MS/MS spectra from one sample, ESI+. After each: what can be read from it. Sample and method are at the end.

{"id": "S1", "pepmass": 337.1609, "chargeState": "1+", "mz": [337.1620, 223.0935, 125.0205, 123.0411, 249.1453, 279.1205, 277.1041, 237.1083, 277.1404, 319.1517, 249.1090, 275.1601, 165.0517, 209.0780, 191.0670, 235.1299, 291.1553, 163.0723], "intensity": [999, 399, 92, 64, 54, 42, 33, 32, 31, 27, 25, 22, 20, 20, 19, 19, 16, 16], "label": ["precursor", "C10H16NaO4+", "C4H6NaO3+", "C5H8NaO2+", "C13H22NaO3+ loss of C3H4O3", "", "C13H18NaO5+ loss of C3H8O", "C11H18NaO4+", "C14H22NaO4+ loss of C2H4O2", "C16H24NaO5+ loss of H2O", "C12H18NaO4+ loss of C4H8O2", "C15H24NaO3+ loss of CH2O3", "C7H10NaO3+", "C9H14NaO4+", "C9H12NaO3+", "C12H20NaO3+", "C15H24NaO4+ loss of CH2O2", "C8H12NaO2+"]}
Result: Ion C16H26NaO6+, likely [M+Na]+ of C16H26O6; structure open. Eluted at 4.9 min.

{"id": "S2", "pepmass": 418.2787, "chargeState": "1+", "mz": [169.0856, 171.1011, 97.0643, 113.0596, 211.1322, 111.0799, 123.0803, 169.1212, 101.0592, 153.0904, 337.1999, 319.1905, 99.0437, 121.1009, 109.0646, 95.0851, 291.1957, 137.0959], "intensity": [999, 401, 317, 248, 235, 233, 221, 210, 208, 206, 157, 152, 139, 124, 104, 98, 96, 92], "label": ["C9H13O3+", "C9H15O3+", "C6H9O+", "C6H9O2+", "C12H19O3+", "C7H11O+", "", "C10H17O2+", "C5H9O2+", "C9H13O2+", "C19H29O5+ loss of C2H11NO2", "C19H27O4+ loss of C2H13NO3", "C5H7O2+", "C9H13+", "C7H9O+", "C7H11+", "C18H27O3+", "C9H13O+"]}
Result: Ion C21H40NO7+, likely [M+NH4]+ of C21H36O7; structure open. Eluted at 5.0 min.

{"id": "S3", "pepmass": 395.2028, "chargeState": "1+", "mz": [395.2030, 307.1875, 251.1245, 223.0934, 307.1514, 289.1764, 281.1353, 377.1923, 335.1450, 247.1298, 237.1087, 193.0830, 125.0204, 337.1614, 293.1710, 209.0785, 123.0415, 179.1044], "intensity": [999, 230, 145, 87, 73, 70, 66, 61, 57, 55, 37, 36, 34, 32, 29, 24, 24, 22], "label": ["precursor", "", "C12H20NaO4+", "C10H16NaO4+", "", "C16H26NaO3+", "", "C19H30NaO6+ loss of H2O", "C16H24NaO6+ loss of C3H8O", "C13H20NaO3+", "C11H18NaO4+", "C9H14NaO3+", "C4H6NaO3+", "", "C15H26NaO4+", "", "C5H8NaO2+", "C9H16NaO2+"]}
Result: Ion C19H32NaO7+, likely [M+Na]+ of C19H32O7; structure open. Eluted at 5.0 min.

{"id": "S4", "pepmass": 307.1508, "chargeState": "1+", "mz": [307.1493, 219.1345, 289.1397, 261.1452, 185.1356, 245.1503, 249.1091, 247.0938, 247.1307, 169.0850, 123.0796, 233.1127, 137.0948, 179.0666, 111.0429, 191.1036, 289.1754], "intensity": [999, 147, 53, 53, 44, 34, 28, 20, 14, 13, 11, 9, 9, 8, 7, 6, 6], "label": ["precursor", "C12H20NaO2+ loss of C3H4O3", "C15H22NaO4+ loss of H2O", "C14H22NaO3+ loss of CH2O2", "", "C14H22NaO2+ loss of CH2O3", "C12H18NaO4+ loss of C3H6O", "C12H16NaO4+ loss of C3H8O", "", "C9H13O3+", "", "C12H18NaO3+ loss of C3H6O2", "C9H13O+", "C8H12NaO3+", "C6H7O2+", "C10H16NaO2+", ""]}
Result: Ion C15H24NaO5+, likely [M+Na]+ of C15H24O5; structure open. Eluted at 5.3 min.
Possible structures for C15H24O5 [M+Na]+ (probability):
- Dihydroartemisinin, CC1CCC2C(C)C(O)OC3OC4(C)CCC1C32OO4: 20%
- CC(C=O)C1CCC(C)C2CCC3(C)OOC12C(O)O3: 14%
- CC(C=O)C1CCC(C)C2CCC(C)(O)OOC12C=O: 10%
- something else: 56%

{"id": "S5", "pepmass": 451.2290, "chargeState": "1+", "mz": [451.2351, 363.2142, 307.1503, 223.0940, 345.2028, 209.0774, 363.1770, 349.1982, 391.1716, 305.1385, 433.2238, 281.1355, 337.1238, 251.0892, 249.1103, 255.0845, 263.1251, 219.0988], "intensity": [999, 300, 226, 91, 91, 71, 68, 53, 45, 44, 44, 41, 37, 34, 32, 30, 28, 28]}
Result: No annotation. Eluted at 5.4 min.

{"id": "S6", "pepmass": 337.1615, "chargeState": "1+", "mz": [337.1624, 249.1455, 279.1212, 277.1408, 181.0832, 163.0728, 125.0207, 219.0988, 123.0413, 193.0827, 319.1514, 209.0777, 223.0930, 293.1708, 235.1311, 175.1094, 165.0530, 279.1562], "intensity": [999, 72, 68, 67, 62, 47, 47, 42, 39, 37, 34, 30, 27, 20, 19, 18, 17, 17], "label": ["precursor", "C13H22NaO3+ loss of C3H4O3", "", "C14H22NaO4+ loss of C2H4O2", "C8H14NaO3+", "C8H12NaO2+", "C4H6NaO3+", "C11H16NaO3+", "C5H8NaO2+", "C9H14NaO3+", "C16H24NaO5+ loss of H2O", "C9H14NaO4+", "C10H16NaO4+", "C15H26NaO4+ loss of CO2", "", "C10H16NaO+", "C9H9O3+", ""]}
Result: Ion C16H26NaO6+, likely [M+Na]+ of C16H26O6; structure open. Eluted at 5.5 min.

{"id": "S7", "pepmass": 439.2294, "chargeState": "1+", "mz": [325.1610, 439.2316, 195.0987, 267.1196, 251.1611, 181.0830, 209.0777, 137.0569, 339.1768, 237.1455, 123.0412, 233.1504, 179.1033, 249.1089, 293.1716, 351.2144, 321.1660, 139.0729], "intensity": [999, 819, 661, 455, 321, 199, 193, 175, 172, 166, 116, 113, 80, 67, 63, 61, 61, 55], "label": ["", "precursor", "C9H16NaO3+", "", "C13H24NaO3+", "C8H14NaO3+", "C9H14NaO4+", "C6H10NaO2+", "", "C12H22NaO3+", "C5H8NaO2+", "C13H22NaO2+", "C9H16NaO2+", "C12H18NaO4+", "C15H26NaO4+", "", "", "C6H12NaO2+"]}
Result: Ion C21H36NaO8+, likely [M+Na]+ of C21H36O8; structure open. Eluted at 5.7 min.

{"id": "S8", "pepmass": 225.1119, "chargeState": "1+", "mz": [225.1116, 137.0958, 179.1063, 197.1169, 99.0437, 183.1012, 109.0644, 153.0543, 207.1012, 135.0438, 95.0852], "intensity": [999, 613, 441, 234, 163, 126, 85, 51, 43, 40, 32], "label": ["precursor", "C9H13O+ loss of C3H4O3", "C11H15O2+ loss of CH2O2", "C11H17O3+ loss of CO", "C5H7O2+", "C10H15O3+ loss of C2H2O", "C7H9O+", "C8H9O3+ loss of C4H8O", "C12H15O3+ loss of H2O", "C8H7O2+ loss of C4H10O2", "C7H11+"]}
Result: Ion C12H17O4+, likely [M+H]+ of C12H16O4; structure open. Eluted at 5.8 min.

{"id": "S9", "pepmass": 363.1772, "chargeState": "1+", "mz": [363.1771, 275.1613, 345.1669, 301.1766, 305.1364, 317.1721, 303.1206, 191.0676, 219.0986, 249.1092], "intensity": [999, 237, 66, 45, 36, 36, 22, 19, 16, 10], "label": ["precursor", "", "C18H26NaO5+ loss of H2O", "C17H26NaO3+ loss of CH2O3", "", "C17H26NaO4+ loss of CH2O2", "C15H20NaO5+ loss of C3H8O", "C9H12NaO3+", "C11H16NaO3+", "C12H18NaO4+"]}
Result: Ion C18H28NaO6+, likely [M+Na]+ of C18H28O6; structure open. Eluted at 5.8 min.

{"id": "S10", "pepmass": 321.1666, "chargeState": "1+", "mz": [321.1660, 233.1505, 303.1557, 259.1661, 275.1610], "intensity": [999, 360, 113, 103, 71], "label": ["precursor", "C13H22NaO2+ loss of C3H4O3", "C16H24NaO4+ loss of H2O", "C15H24NaO2+ loss of CH2O3", "C15H24NaO3+ loss of CH2O2"]}
Result: Ion C16H26NaO5+, likely [M+Na]+ of C16H26O5; structure open. Eluted at 6.2 min.
Possible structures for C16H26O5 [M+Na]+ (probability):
- CC1CCC2(C)C(C)C(O)OC3OC4(C)CCC1C32OO4: 20%
- CC1CCC2C(C)C(O)OC3OC4(C)CCC1C32COO4: 5%
- CC1CCC2C(C)C(O)OC3OC4(C)CCCC1C32OO4: 5%
- something else: 70%

{"id": "S11", "pepmass": 299.1846, "chargeState": "1+", "mz": [245.1528, 235.1685, 253.1789, 155.1062, 299.1832, 281.1740, 109.1007, 263.1632, 125.0957, 193.1581, 137.0957, 217.1584, 153.0905, 127.0749, 135.0796, 143.1061, 111.0434, 175.1479], "intensity": [999, 696, 536, 529, 525, 474, 406, 397, 327, 300, 294, 225, 215, 197, 180, 144, 125, 121], "label": ["C16H21O2+ loss of 3 H2O", "C15H23O2+ loss of CH2O2 + H2O", "C15H25O3+ loss of CH2O2", "C9H15O2+", "precursor", "C16H25O4+ loss of H2O", "C8H13+", "C16H23O3+ loss of 2 H2O", "C8H13O+", "C13H21O+", "C9H13O+", "C15H21O+ loss of CH6O4", "C9H13O2+", "C7H11O2+", "C9H11O+", "C8H15O2+", "C6H7O2+", "C13H19+"]}
Result: Ion formula C16H27O5+; adduct and structure open. Eluted at 6.3 min.

{"id": "S12", "pepmass": 439.2295, "chargeState": "1+", "mz": [439.2280, 267.1197, 223.0934, 235.1297, 179.1037, 209.0778, 379.2085, 291.1917, 123.0412, 251.1240, 281.1360, 351.1772, 237.1086, 207.0983, 177.0882, 193.0826, 121.0620, 273.1817], "intensity": [999, 832, 468, 390, 357, 287, 268, 261, 242, 136, 129, 128, 119, 119, 115, 111, 111, 104], "label": ["precursor", "", "C10H16NaO4+", "C12H20NaO3+", "C9H16NaO2+", "C9H14NaO4+", "C19H32NaO6+ loss of C2H4O2", "C16H28NaO3+", "C5H8NaO2+", "C12H20NaO4+", "", "", "C11H18NaO4+", "C10H16NaO3+", "C9H14NaO2+", "C9H14NaO3+", "C6H10NaO+", ""]}
Result: Ion C21H36NaO8+, likely [M+Na]+ of C21H36O8; structure open. Eluted at 6.4 min.

{"id": "S13", "pepmass": 307.1511, "chargeState": "1+", "mz": [307.1507, 193.0830, 123.0413, 207.0988, 185.1355, 165.0519, 235.0929, 289.1773, 137.0574], "intensity": [999, 512, 120, 56, 42, 31, 27, 22, 22], "label": ["precursor", "C9H14NaO3+", "C5H8NaO2+", "C10H16NaO3+", "", "C7H10NaO3+", "C11H16NaO4+ loss of C4H8O", "", "C6H10NaO2+"]}
Result: Ion C15H24NaO5+, likely [M+Na]+ of C15H24O5; structure open. Eluted at 6.6 min.

{"id": "S14", "pepmass": 271.1899, "chargeState": "1+", "mz": [149.1320, 109.1004, 189.1639, 217.1587, 115.0753, 119.0855, 253.1801, 125.1320, 235.1704, 225.1851, 193.1594, 107.0852, 95.0851, 211.1113, 121.1011, 253.1585, 207.1743, 175.1494], "intensity": [999, 573, 426, 245, 245, 192, 182, 172, 160, 151, 145, 136, 125, 115, 112, 112, 111, 110], "label": ["C11H17+", "C8H13+", "C14H21+ loss of CH6O4", "C15H21O+ loss of 3 H2O", "C6H11O2+", "C9H11+", "C15H25O3+ loss of H2O", "C9H17+", "", "C14H25O2+ loss of CH2O2", "", "C8H11+", "C7H11+", "", "C9H13+", "", "C14H23O+ loss of CH2O2 + H2O", ""]}
Result: Ion C15H27O4+, likely [M+H]+ of C15H26O4; structure open. Eluted at 6.7 min.

{"id": "S15", "pepmass": 379.2085, "chargeState": "1+", "mz": [379.2071, 291.1922, 361.1973, 317.2075, 273.1820, 319.1506, 193.0834, 111.0047, 299.1972, 321.1659, 343.1875, 333.2029, 291.1579, 123.0799, 319.1868], "intensity": [999, 411, 166, 108, 58, 54, 45, 30, 30, 29, 25, 24, 21, 19, 18], "label": ["precursor", "", "C19H30NaO5+ loss of H2O", "C18H30NaO3+ loss of CH2O3", "", "C16H24NaO5+ loss of C3H8O", "C9H14NaO3+", "C3H4NaO3+", "C18H28NaO2+ loss of CH4O4", "", "", "C18H30NaO4+ loss of CH2O2", "C17H23O4+ loss of C2H9NaO2", "", "C17H28NaO4+ loss of C2H4O2"]}
Result: Ion C19H32NaO6+, likely [M+Na]+ of C19H32O6; structure open. Eluted at 6.9 min.
Possible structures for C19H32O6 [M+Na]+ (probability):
- CC1CCCC2(C)OC2CCOC(=O)CC(O)C(C)C(=O)C(C)C1O: 14%
- CC1CCCC2OC2CCOC(=O)CC(O)C(C)(C)C(=O)C(C)C1O: 9%
- Octalactin A, CC(C)C(O)CC1OC1(C)C(=O)C(C)C1CCC(C)C(O)CC(=O)O1: 8%
- CCC1OC(=O)CC(O)C(C)C(O)C(C)CC(C)C(=O)C=CC1(C)O (in silico): 3%
- something else: 66%

{"id": "S16", "pepmass": 409.2191, "chargeState": "1+", "mz": [409.2175, 237.1089, 295.1501, 349.1974, 123.0412, 181.0828, 223.0932, 251.1242, 351.1762, 349.1597, 195.0985, 209.0784, 321.2020, 193.0833, 277.1403, 391.2063, 321.1661, 179.0668], "intensity": [999, 325, 213, 210, 204, 168, 120, 112, 96, 83, 79, 78, 72, 70, 68, 67, 63, 62], "label": ["precursor", "C11H18NaO4+", "C14H24NaO5+", "C18H30NaO5+ loss of C2H4O2", "C5H8NaO2+", "C8H14NaO3+", "C10H16NaO4+", "C12H20NaO4+", "", "C17H26NaO6+ loss of C3H8O", "C9H16NaO3+", "", "C17H30NaO4+ loss of C3H4O3", "C9H14NaO3+", "C14H22NaO4+", "C20H32NaO6+ loss of H2O", "", "C8H12NaO3+"]}
Result: Ion C20H34NaO7+, likely [M+Na]+ of C20H34O7; structure open. Eluted at 7.0 min.

{"id": "S17", "pepmass": 323.1825, "chargeState": "1+", "mz": [323.1817, 305.1717, 235.1664, 261.1821, 111.0048, 277.1775, 165.0905, 179.1066, 123.0796, 169.0852], "intensity": [999, 287, 216, 55, 41, 35, 21, 16, 14, 13], "label": ["precursor", "C16H26NaO4+ loss of H2O", "C13H24NaO2+ loss of C3H4O3", "C15H26NaO2+ loss of CH2O3", "C3H4NaO3+", "C15H26NaO3+ loss of CH2O2", "C10H13O2+", "C11H15O2+", "", "C9H13O3+"]}
Result: Ion C16H28NaO5+, likely [M+Na]+ of C16H28O5; structure open. Eluted at 7.0 min.

{"id": "S18", "pepmass": 497.2715, "chargeState": "1+", "mz": [497.2725, 293.1717, 325.1609, 349.2338, 437.2509, 235.1299, 267.1203, 123.0413, 181.0832, 209.0779, 351.1787, 237.1454, 251.1241, 195.0991, 237.1111, 193.0837, 197.0778, 223.0935], "intensity": [999, 688, 574, 560, 541, 485, 444, 355, 342, 244, 211, 207, 205, 180, 176, 168, 165, 161], "label": ["precursor", "", "", "", "", "C12H20NaO3+", "", "C5H8NaO2+", "C8H14NaO3+", "C9H14NaO4+", "C17H28NaO6+", "C12H22NaO3+", "C12H20NaO4+", "C9H16NaO3+", "C13H17O4+", "", "C8H14NaO4+", "C10H16NaO4+"]}
Result: Ion C24H42NaO9+, likely [M+Na]+ of C24H42O9; structure open. Eluted at 7.1 min.

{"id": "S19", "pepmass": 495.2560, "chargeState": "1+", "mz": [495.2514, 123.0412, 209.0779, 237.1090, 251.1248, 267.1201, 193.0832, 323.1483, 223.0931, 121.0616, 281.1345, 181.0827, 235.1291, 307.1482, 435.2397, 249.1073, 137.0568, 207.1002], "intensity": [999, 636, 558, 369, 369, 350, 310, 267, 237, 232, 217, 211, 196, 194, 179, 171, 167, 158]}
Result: Unassigned. Eluted at 7.2 min.

{"id": "S20", "pepmass": 283.1898, "chargeState": "1+", "mz": [247.1685, 265.1790, 219.1735, 237.1843, 155.1062, 109.1007, 137.0957, 229.1580, 111.0801, 185.0804, 123.0795, 201.9803, 95.0855], "intensity": [999, 485, 452, 445, 338, 300, 225, 146, 79, 70, 57, 44, 44], "label": ["C16H23O2+ loss of 2 H2O", "C16H25O3+ loss of H2O", "C15H23O+ loss of CH2O2 + H2O", "C15H25O2+ loss of CH2O2", "C9H15O2+", "C8H13+", "C9H13O+", "C16H21O+ loss of 3 H2O", "C7H11O+", "C9H13O4+ loss of C7H14", "", "", "C7H11+"]}
Result: Ion formula C16H27O4+; adduct and structure open. Eluted at 7.5 min.

{"id": "S21", "pepmass": 405.2240, "chargeState": "1+", "mz": [405.2248, 317.2071, 387.2121, 345.1657, 343.2230, 359.2191, 305.1701, 347.1829, 317.1733, 291.1549, 193.0835, 251.1247, 291.1192, 235.0930, 123.0416, 233.1145, 261.1470, 277.1414], "intensity": [999, 167, 72, 46, 33, 27, 25, 22, 22, 21, 20, 20, 19, 18, 14, 11, 10, 10], "label": ["precursor", "C18H30NaO3+ loss of C3H4O3", "C21H32NaO5+ loss of H2O", "C18H26NaO5+ loss of C3H8O", "C20H32NaO3+ loss of CH2O3", "C20H32NaO4+ loss of CH2O2", "C16H26NaO4+", "", "", "C15H24NaO4+", "C9H14NaO3+", "C12H20NaO4+", "C14H20NaO5+", "C11H16NaO4+", "C5H8NaO2+", "", "", ""]}
Result: Ion C21H34NaO6+, likely [M+Na]+ of C21H34O6; structure open. Eluted at 7.5 min.

{"id": "S22", "pepmass": 325.1618, "chargeState": "1+", "mz": [237.1090, 123.0412, 325.1607, 137.0567, 139.0365, 165.0517, 123.0794, 211.0932, 139.0744, 267.1172, 217.1221, 237.1454, 137.0957, 295.1146], "intensity": [999, 675, 655, 162, 122, 109, 79, 70, 69, 57, 51, 46, 42, 41], "label": ["C11H18NaO4+ loss of C4H8O2", "C5H8NaO2+", "precursor", "C6H10NaO2+", "C5H8NaO3+", "C7H10NaO3+", "", "C9H16NaO4+", "C8H11O2+", "C12H20NaO5+ loss of C3H6O", "C14H17O2+", "C12H22NaO3+ loss of C3H4O3", "C9H13O+", "C13H20NaO6+ loss of C2H6"]}
Result: Ion C15H26NaO6+, likely [M+Na]+ of C15H26O6; structure open. Eluted at 7.6 min.

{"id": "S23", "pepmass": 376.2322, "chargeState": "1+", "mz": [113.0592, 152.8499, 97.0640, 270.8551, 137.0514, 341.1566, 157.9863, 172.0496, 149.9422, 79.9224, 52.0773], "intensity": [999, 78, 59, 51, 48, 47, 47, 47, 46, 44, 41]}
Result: No confident match or formula. Eluted at 7.6 min.

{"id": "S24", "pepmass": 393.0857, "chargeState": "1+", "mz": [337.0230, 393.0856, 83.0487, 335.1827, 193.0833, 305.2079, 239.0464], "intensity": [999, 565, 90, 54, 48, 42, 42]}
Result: Unknown. Eluted at 7.7 min.

{"id": "S25", "pepmass": 335.1822, "chargeState": "1+", "mz": [335.1822, 193.0831, 179.1037, 223.0933, 275.1613, 123.0412, 235.1301, 221.1141, 149.0934, 181.0831, 123.0801, 177.0892, 277.1393, 277.1770, 137.0955, 217.1202, 207.0988, 153.0524], "intensity": [999, 194, 121, 119, 111, 111, 82, 70, 69, 67, 38, 37, 36, 32, 26, 25, 22, 20], "label": ["precursor", "C9H14NaO3+", "C9H16NaO2+", "C10H16NaO4+", "C15H24NaO3+ loss of C2H4O2", "C5H8NaO2+", "C12H20NaO3+", "C11H18NaO3+", "C8H14NaO+", "C8H14NaO3+", "", "C11H13O2+", "C14H22NaO4+ loss of C3H6O", "", "C9H13O+", "", "C10H16NaO3+", "C6H10NaO3+"]}
Result: Ion C17H28NaO5+, likely [M+Na]+ of C17H28O5; structure open. Eluted at 7.9 min.

{"id": "S26", "pepmass": 255.1949, "chargeState": "1+", "mz": [237.1843, 191.1790, 219.1738, 109.1008, 177.1633, 179.1424, 107.0851, 201.1638, 151.1114, 161.1320, 95.0851, 121.1011, 177.1274, 113.0594, 151.1470, 175.1467, 135.1161, 111.0797], "intensity": [999, 536, 416, 222, 212, 151, 137, 112, 109, 109, 102, 94, 87, 84, 74, 67, 61, 60], "label": ["C15H25O2+ loss of H2O", "C14H23+ loss of CH2O2 + H2O", "C15H23O+ loss of 2 H2O", "C8H13+", "C13H21+ loss of C2H6O3", "C12H19O+ loss of C3H8O2", "C8H11+", "C15H21+ loss of 3 H2O", "C10H15O+", "C12H17+ loss of C3H10O3", "C7H11+", "C9H13+", "C12H17O+ loss of C3H10O2", "C6H9O2+", "C11H19+", "C13H19+ loss of C2H8O3", "C10H15+", "C7H11O+"]}
Result: Ion formula C15H27O3+; adduct and structure open. Eluted at 8.1 min.

{"id": "S27", "pepmass": 341.2314, "chargeState": "1+", "mz": [287.1997, 305.2102, 277.2152, 269.1893, 155.1061, 295.2255, 235.2052, 149.1321, 137.0957, 151.1478, 177.1268, 259.2045, 323.2200, 109.1008, 151.1114, 179.1426, 125.1318, 261.1453], "intensity": [999, 586, 539, 408, 382, 358, 342, 267, 265, 262, 233, 228, 219, 157, 140, 119, 104, 98], "label": ["C19H27O2+ loss of 3 H2O", "C19H29O3+ loss of 2 H2O", "C18H29O2+ loss of CH2O2 + H2O", "C19H25O+ loss of H8O4", "C9H15O2+", "C18H31O3+ loss of CH2O2", "C16H27O+", "C11H17+", "C9H13O+", "C11H19+", "C12H17O+", "C18H27O+ loss of CH6O4", "C19H31O4+ loss of H2O", "C8H13+", "C10H15O+", "C12H19O+", "C9H17+", ""]}
Result: Ion formula C19H33O5+; adduct and structure open. Eluted at 8.1 min.

{"id": "S28", "pepmass": 330.3001, "chargeState": "1+", "mz": [330.2994, 270.2784, 87.0436, 148.0963, 88.0756, 244.2642, 98.9838, 236.2096, 61.9372, 311.7784, 179.8838, 158.0414, 199.1769, 64.0218, 139.0755, 169.0968, 95.0392], "intensity": [999, 226, 144, 35, 28, 28, 27, 12, 11, 11, 10, 10, 10, 10, 10, 10, 10], "label": ["precursor", "C17H36NO+ loss of C2H4O2", "C4H7O2+", "C6H14NO3+", "C4H10NO+", "C15H34NO+ loss of C4H6O2", "", "", "", "", "", "", "", "", "C8H11O2+", "", ""]}
Result: Ion formula C19H40NO3+; adduct and structure open. Eluted at 8.2 min.
Possible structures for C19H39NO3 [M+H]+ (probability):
- CCCCCCCCCCCCCN(CCO)CCOC(C)=O (in silico): 14%
- something else: 86%

{"id": "S29", "pepmass": 405.2242, "chargeState": "1+", "mz": [405.2216, 317.2069, 345.2011, 387.2115, 345.1641, 233.1137, 359.2208, 123.0801, 291.1564, 193.0821, 347.1802, 235.1288, 303.2288, 361.2333, 343.2212, 305.1694, 261.1461, 331.1841], "intensity": [999, 98, 71, 38, 37, 33, 33, 30, 29, 28, 27, 25, 23, 22, 22, 18, 18, 17], "label": ["precursor", "C18H30NaO3+ loss of C3H4O3", "C19H30NaO4+ loss of C2H4O2", "C21H32NaO5+ loss of H2O", "C18H26NaO5+ loss of C3H8O", "C12H18NaO3+", "", "", "", "C9H14NaO3+", "C18H28NaO5+ loss of C3H6O", "C12H20NaO3+", "", "C20H34NaO4+ loss of CO2", "C20H32NaO3+ loss of CH2O3", "C16H26NaO4+", "", "C18H28NaO4+ loss of C3H6O2"]}
Result: Ion C21H34NaO6+, likely [M+Na]+ of C21H34O6; structure open. Eluted at 8.3 min.

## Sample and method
Acquired on: LTQ Orbitrap Elite
Material: sea spray aerosol on filter
Run type: standard
Study: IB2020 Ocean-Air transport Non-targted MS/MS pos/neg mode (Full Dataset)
